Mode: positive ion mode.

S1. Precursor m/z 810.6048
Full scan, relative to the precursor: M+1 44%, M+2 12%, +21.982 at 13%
86.097 13 C5H12N+
125.000 6 C2H6O4P+
184.074 100 C5H15NO4P+
810.605 6 C46H85NO8P+ precursor
Annotation?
Likely formula C46H84NO8P ([M+H]+, ion C46H85NO8P+). Class: Glycerophospholipids. Retention 5.7 min. CE 30.

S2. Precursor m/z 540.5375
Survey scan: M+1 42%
88.076 6 C4H10NO+
102.092 4 C5H12NO+
200.953 20
256.265 38 C16H34NO+
274.275 2 C16H36NO2+
283.264 13 C18H35O2+
284.296 16 C18H38NO+
311.296 35 C20H39O2+
336.929 5
540.537 100 C34H70NO3+ precursor
What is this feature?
Ion formula C34H70NO3+; adduct and structure open. Retention 5.5 min. CE 30.

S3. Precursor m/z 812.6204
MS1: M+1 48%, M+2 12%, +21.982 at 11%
86.097 9 C5H12N+
125.000 5 C2H6O4P+
184.074 100 C5H15NO4P+
812.620 10 C46H87NO8P+ precursor
Which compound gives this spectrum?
Lipid PC 38:3 (C46H86NO8P, [M+H]+); chains and positions are not fixed. Retention 5.9 min. CE 30.

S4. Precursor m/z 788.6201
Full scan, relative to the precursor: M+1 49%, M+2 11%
86.097 11 C5H12N+
125.000 5 C2H6O4P+
184.074 100 C5H15NO4P+
788.621 5 C44H87NO8P+ precursor
Annotation?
Lipid PC 36:1 (C44H86NO8P, [M+H]+); chains and positions are not fixed. Retention 6.3 min. CE 30.

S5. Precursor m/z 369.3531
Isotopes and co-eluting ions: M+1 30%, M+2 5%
81.070 16 C6H9+
83.086 10 C6H11+
95.086 19 C7H11+
97.102 8 C7H13+
109.102 21 C8H13+
123.117 9 C9H15+
133.102 7 C10H13+
135.117 20 C10H15+
147.117 32 C11H15+
149.133 11 C11H17+
161.133 30 C12H17+
175.149 13 C13H19+ loss of C14H26
215.180 9 C16H23+ loss of C11H22
369.353 100 C27H45+ precursor
Which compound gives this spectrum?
Ion formula C27H45+; adduct and structure open. Class: Steroids and steroid derivatives. Retention 4.9 min. CE 30.

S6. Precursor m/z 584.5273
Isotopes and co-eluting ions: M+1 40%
71.086 9 C5H11+
81.070 9 C6H9+
83.086 7 C6H11+
85.101 7 C6H13+
95.086 16 C7H11+
97.102 9 C7H13+
109.101 15 C8H13+
123.117 8 C9H15+
285.244 91 C17H33O3+
304.181 15
311.259 9 C19H35O3+
313.275 16 C19H37O3+
339.290 75 C21H39O3+
549.490 100 C35H65O4+ loss of H2O + NH3
Best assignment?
Level 3: DG 14:0_18:1 | C35H66O5 | [M+NH4]+. Retention 6.3 min. CE 30.

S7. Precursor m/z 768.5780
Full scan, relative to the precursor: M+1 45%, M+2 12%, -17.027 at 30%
71.086 10 C5H11+
81.070 6 C6H9+
83.086 5 C6H11+
85.102 7 C6H13+
95.086 10 C7H11+
97.102 4 C7H13+
109.102 7 C8H13+
253.253 5 C17H33O+
327.290 5 C20H39O3+
579.537 100 C37H71O4+ loss of C3H12NO6P
Which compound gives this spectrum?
Level 3: PG 34:0 | C40H79O10P | [M+NH4]+. Retention 5.6 min. CE 30.

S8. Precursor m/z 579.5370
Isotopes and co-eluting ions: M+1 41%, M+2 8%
71.086 24 C5H11+
81.070 15 C6H9+
83.086 13 C6H11+
85.101 19 C6H13+
95.086 24 C7H11+
97.102 11 C7H13+
99.117 2 C7H15+
109.102 15 C8H13+
111.117 3 C8H15+
123.117 7 C9H15+
137.133 3 C10H17+
151.149 1 C11H19+
253.253 10 C17H33O+
579.537 100 C37H71O4+ precursor
Which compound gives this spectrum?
Ion formula C37H71O4+; adduct and structure open. Class: Glycerolipids. Retention 5.6 min. CE 30.

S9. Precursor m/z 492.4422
85.101 15 C6H13+
102.128 100
107.050 87 C7H7O+
149.060 60 C9H9O2+
163.113 12 C11H15O+
167.071 16 C9H11O3+
419.355 4 C27H47O3+ loss of C4H11N
Best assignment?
Ion formula C31H58NO3+; adduct and structure open. Class: Fatty Acyls. Retention 5.6 min. CE 30.

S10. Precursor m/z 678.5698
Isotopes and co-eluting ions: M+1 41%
309.280 100 C20H37O2+
Identity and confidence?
Likely formula C41H72O6 ([M+NH4]+, ion C41H76NO6+). Retention 6.0 min. CE 30.

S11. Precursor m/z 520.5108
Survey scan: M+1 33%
252.270 10 C17H34N+
264.270 100 C18H34N+
282.280 13 C18H36NO+
520.511 11 C34H66NO2+ precursor
Best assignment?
Level 3: Cer 18:1;O2/16:0 | C34H67NO3 | [M+H-H2O]+. Retention 5.7 min. CE 30.

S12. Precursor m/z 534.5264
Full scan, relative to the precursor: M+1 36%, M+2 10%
252.270 9 C17H34N+
264.270 100 C18H34N+
282.280 13 C18H36NO+
534.526 9 C35H68NO2+ precursor
Which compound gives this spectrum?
ceramide; Cer 18:1;O2/17:0; C35H69NO3; [M+H-H2O]+. Double-bond positions are not determined. Retention 6.1 min. CE 30.

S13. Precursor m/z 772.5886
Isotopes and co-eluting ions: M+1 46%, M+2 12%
86.097 9 C5H12N+
125.000 5 C2H6O4P+
184.074 100 C5H15NO4P+
772.589 7 C43H83NO8P+ precursor
Identity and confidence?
Likely formula C43H82NO8P ([M+H]+, ion C43H83NO8P+). Class: Glycerophospholipids. Retention 5.5 min. CE 30.

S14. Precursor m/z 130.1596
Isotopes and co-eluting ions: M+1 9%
74.097 4 C4H12N+ loss of C4H8
88.112 79 C5H14N+ loss of C3H6
130.160 100 C8H20N+ precursor
What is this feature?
Ion formula C8H20N+; adduct and structure open. Class: Organonitrogen compounds. Retention 5.2 min. CE 30.

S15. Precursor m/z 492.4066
85.102 15 C6H13+
102.128 100
107.050 82 C7H7O+
149.060 59 C9H9O2+
163.112 11 C11H15O+
167.071 20 C9H11O3+
419.354 5 C27H47O3+ loss of C3H7NO
What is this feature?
Ion formula C30H54NO4+; adduct and structure open. Retention 5.6 min. CE 30.

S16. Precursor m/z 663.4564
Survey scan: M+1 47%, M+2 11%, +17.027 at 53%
327.080 11
383.142 30 C22H24O4P+
439.205 55 C26H32O4P+
495.268 100 C30H40O4P+ loss of C12H24
551.330 39 C34H48O4P+ loss of C8H16
607.393 24 C38H56O4P+ loss of C4H8
663.456 9 C42H64O4P+ precursor
Best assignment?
Neutral formula C42H63O4P ([M+H]+); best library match Tris(2,4-di-tert-butylphenyl)phosphate, SMILES CC(C)(C)c1ccc(OP(=O)(Oc2ccc(C(C)(C)C)cc2C(C)(C)C)Oc2ccc(C(C)(C)C)cc2C(C)(C)C)c(C(C)(C)C)c1. Compound class: Organic acids and derivatives > Organic phosphoric acids and derivatives. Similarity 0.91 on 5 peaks. Retention 6.1 min. CE 30.

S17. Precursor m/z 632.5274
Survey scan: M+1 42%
79.055 17 C6H7+
81.070 59 C6H9+
93.070 26 C7H9+
95.086 56 C7H11+
107.086 20 C8H11+
109.102 34 C8H13+
121.102 25 C9H13+
123.117 16 C9H15+
149.133 17 C11H17+
261.223 17 C18H29O+
307.263 20
335.259 93 C21H35O3+
337.275 100 C21H37O3+
597.489 48 C39H65O4+ loss of H2O + NH3
What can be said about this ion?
DG 18:2_18:3, C39H66O5, [M+NH4]+; diacylglycerol by its class-specific fragments. Chain lengths come from the fragments; sn-positions and double-bond positions are open. Retention 5.6 min. CE 30.

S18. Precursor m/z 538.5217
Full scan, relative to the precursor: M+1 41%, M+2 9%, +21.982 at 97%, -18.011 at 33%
252.270 9 C17H34N+
264.270 100 C18H34N+
282.281 11 C18H36NO+
520.511 13 C34H66NO2+ loss of H2O
Identity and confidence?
Head-group and chain ions give ceramide: Cer 18:1;O2/16:0, C34H67NO3, [M+H]+. Retention 5.7 min. CE 30.

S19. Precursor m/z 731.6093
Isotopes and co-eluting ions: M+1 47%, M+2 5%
86.097 9 C5H12N+
125.000 5 C2H6O4P+
184.074 100 C5H15NO4P+
Identity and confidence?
Ion formula C41H84N2O6P+; adduct and structure open. Retention 5.5 min. CE 30.

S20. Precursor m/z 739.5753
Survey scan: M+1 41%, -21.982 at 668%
86.097 30 C5H12N+
146.982 27 C2H5NaO4P+
516.517 5 C35H66NO+
556.508 94 C35H67NNaO2+ loss of C5H14NO4P
680.502 100 C37H72NNaO6P+ loss of C3H9N
739.575 71 C40H81N2NaO6P+ precursor
What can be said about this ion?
Likely formula C40H81N2O6P ([M+Na]+, ion C40H81N2NaO6P+). Class: Sphingolipids. Retention 5.1 min. CE 30.

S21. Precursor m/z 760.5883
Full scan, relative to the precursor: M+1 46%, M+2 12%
86.097 10 C5H12N+
125.000 5 C2H6O4P+
184.074 100 C5H15NO4P+
760.588 7 C42H83NO8P+ precursor
What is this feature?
Likely formula C42H82NO8P ([M+H]+, ion C42H83NO8P+). Class: Glycerophospholipids. Retention 5.6 min. CE 30.

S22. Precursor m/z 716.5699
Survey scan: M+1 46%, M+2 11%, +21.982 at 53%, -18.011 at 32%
252.270 18 C17H34N+
264.270 100 C18H34N+
282.280 8 C18H36NO+
506.496 6 C33H64NO2+
518.495 28
520.510 4 C34H66NO2+ loss of C6H12O7
536.506 17 C34H66NO3+ loss of C6H12O6
698.559 8 C40H76NO8+ loss of H2O
Annotation?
Lipid HexCer 34:1;O3 (C40H77NO9, [M+H]+), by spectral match. Compound class: hexosylceramide. Retention 4.9 min. CE 30.

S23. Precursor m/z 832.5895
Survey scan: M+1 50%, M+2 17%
86.097 13 C5H12N+
125.000 6 C2H6O4P+
184.074 100 C5H15NO4P+
832.591 6 C48H83NO8P+ precursor
Best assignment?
Likely formula C48H82NO8P ([M+H]+, ion C48H83NO8P+). Class: Glycerophospholipids. Retention 5.0 min. CE 30.

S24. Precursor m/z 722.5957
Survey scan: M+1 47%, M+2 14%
309.280 100 C20H37O2+
What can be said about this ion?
Level 4: C43H79NO7 | [M+H]+. Retention 5.8 min. CE 30.

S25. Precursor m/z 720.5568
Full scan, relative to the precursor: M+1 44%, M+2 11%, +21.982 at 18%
71.086 11 C5H11+
81.070 8 C6H9+
83.086 6 C6H11+
85.101 10 C6H13+
95.086 12 C7H11+
97.102 6 C7H13+
109.102 7 C8H13+
253.254 5 C17H33O+
296.296 5 C19H38NO+
579.537 100 C37H71O4+ loss of C2H8NO4P
What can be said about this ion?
Level 3: PE 34:0 | C39H78NO8P | [M+H]+. Retention 6.4 min. CE 30.

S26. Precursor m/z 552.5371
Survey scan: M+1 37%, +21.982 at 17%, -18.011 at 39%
252.270 10 C17H34N+
264.270 100 C18H34N+
282.280 12 C18H36NO+
327.079 13
328.083 14
383.142 12
384.145 22
439.205 10
440.208 34
495.267 9
496.271 65
534.527 12 C35H68NO2+ loss of H2O
Annotation?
ceramide; Cer 18:1;O2/17:0; C35H69NO3; [M+H]+. Retention 6.1 min. CE 30.

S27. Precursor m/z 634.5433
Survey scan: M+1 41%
309.280 100 C20H37O2+
What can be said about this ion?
Likely formula C39H68O5 ([M+NH4]+, ion C39H72NO5+). Retention 6.2 min. CE 30.
Structure candidates for C39H68O5 [M+NH4]+, most likely first: CCCCCCCCC=CCCCCCCCC(=O)OCCOCCOCCOc1ccc(CCCCCCCCC)cc1 (in silico) (0.15); not listed (0.85)

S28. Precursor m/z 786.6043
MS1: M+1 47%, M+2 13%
86.097 9 C5H12N+
125.000 4 C2H6O4P+
184.074 100 C5H15NO4P+
786.604 7 C44H85NO8P+ precursor
What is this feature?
Ion formula C44H85NO8P+; adduct and structure open. Class: Glycerophospholipids. Retention 5.8 min. CE 30.

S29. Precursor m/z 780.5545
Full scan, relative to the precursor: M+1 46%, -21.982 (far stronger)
81.070 8 C6H9+
86.097 42 C5H12N+
95.086 9 C7H11+
146.982 100 C2H5NaO4P+
465.238 4 C23H39NaO6P+
575.506 22 C37H67O4+
597.488 65
721.480 68 C39H71NaO8P+ loss of C3H9N
780.555 95 C42H80NNaO8P+ precursor
What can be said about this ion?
Ion formula C42H80NNaO8P+; adduct and structure open. Class: Glycerophospholipids. Retention 5.1 min. CE 30.

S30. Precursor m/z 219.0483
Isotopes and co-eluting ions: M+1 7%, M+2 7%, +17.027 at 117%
77.039 6 C6H5+ phenyl
82.945 48
90.977 18
95.050 66 C6H7O+ loss of C6H4OS
105.045 20
141.001 97 C6H5O2S+ from *S(=O)(=O)c1ccccc1
219.048 100 C12H11O2S+ precursor
Best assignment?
Best structure, with high confidence: Diphenylsulfone, O=S(=O)(c1ccccc1)c1ccccc1 (C12H10O2S, [M+H]+). Class: Benzene and substituted derivatives. Retention 5.9 min. CE 30.
Structure candidates for C12H10O2S [M+H]+, most likely first: Diphenylsulfone, O=S(=O)(c1ccccc1)c1ccccc1 (0.91); not listed (0.09)

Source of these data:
Mass spectrometer: Thermo Q Exactive Plus Orbitrap
Method: CSH, positive mode
Run type: pooled QC
Sample metadata: material: Jejunum
Data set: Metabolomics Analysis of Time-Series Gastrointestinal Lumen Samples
